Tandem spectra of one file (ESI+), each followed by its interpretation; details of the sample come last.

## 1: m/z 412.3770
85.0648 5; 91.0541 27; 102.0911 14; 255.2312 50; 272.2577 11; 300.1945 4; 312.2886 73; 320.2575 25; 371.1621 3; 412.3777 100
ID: Likely formula C25H49NO3 ([M+H]+, ion C25H50NO3+). Likely class: Fatty Acyls. Estimated probability 0.88. Eluted at 5.2 min.
Assigned peaks: 85.0648 = C5H9O+ | 91.0541 = C7H7+ | 102.0911 = C5H12NO+ | 255.2312 = C16H31O2+ | 272.2577 = C16H34NO2+ | 312.2886 = C19H38NO2+ | 412.3777 = C25H50NO3+ precursor
Ranked candidates for C25H49NO3 [M+H]+: CCCCCCCCCCCCCC(=O)OCCN1C(C)(C)CC(O)CC1(C)C (in silico) (0.18) | something else (0.82)

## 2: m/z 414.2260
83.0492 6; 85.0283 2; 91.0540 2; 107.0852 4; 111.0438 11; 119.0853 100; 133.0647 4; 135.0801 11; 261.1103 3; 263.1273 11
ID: Composition C24H32NO5+; not identified further. Estimated probability 0.96. Eluted at 5.2 min.
Assigned peaks: 83.0492 = C5H7O+ | 107.0852 = C8H11+ | 111.0438 = C6H7O2+ | 119.0853 = C9H11+ | 135.0801 = C9H11O+ | 263.1273 = C15H19O4+

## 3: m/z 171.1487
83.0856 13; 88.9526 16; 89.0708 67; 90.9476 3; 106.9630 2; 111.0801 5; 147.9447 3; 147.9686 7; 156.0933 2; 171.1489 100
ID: Likely formula C9H18N2O ([M+H]+, ion C9H19N2O+). Estimated probability 0.94. Eluted at 5.3 min.
Assigned peaks: 83.0856 = C6H11+ | 89.0708 = C3H9N2O+ | 111.0801 = C7H11O+ | 171.1489 = C9H19N2O+ precursor

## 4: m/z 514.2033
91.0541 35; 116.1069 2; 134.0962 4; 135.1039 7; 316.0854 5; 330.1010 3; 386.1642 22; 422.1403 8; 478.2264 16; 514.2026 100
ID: Composition C25H33NNaO9+; not identified further. This ion alone may not settle the call. Estimated probability 0.97. Eluted at 5.3 min.
Assigned peaks: 91.0541 = C7H7+ | 116.1069 = C6H14NO+ | 134.0962 = C9H12N+ | 135.1039 = C9H13N+• | 422.1403 = C18H25NNaO9+ | 514.2026 = C25H33NNaO9+ precursor

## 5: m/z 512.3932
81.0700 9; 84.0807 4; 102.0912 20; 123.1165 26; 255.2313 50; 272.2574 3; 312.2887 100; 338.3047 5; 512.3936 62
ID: Best ion formula, uncertain: C29H54NO6+. Estimated probability 0.77. Eluted at 5.4 min.
Assigned peaks: 81.0700 = C6H9+ | 84.0807 = C5H10N+ | 102.0912 = C5H12NO+ | 123.1165 = C9H15+ | 255.2313 = C16H31O2+ | 312.2887 = C19H38NO2+ | 338.3047 = C21H40NO2+ | 512.3936 = C29H54NO6+ precursor

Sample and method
Source: Homo sapiens
Instrument: Q Exactive
Study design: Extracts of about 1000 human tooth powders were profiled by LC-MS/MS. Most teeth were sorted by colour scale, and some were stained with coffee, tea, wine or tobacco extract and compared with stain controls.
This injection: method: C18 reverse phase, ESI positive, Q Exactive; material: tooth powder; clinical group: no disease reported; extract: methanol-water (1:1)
Data set: phase2 1000 teeth
Accession: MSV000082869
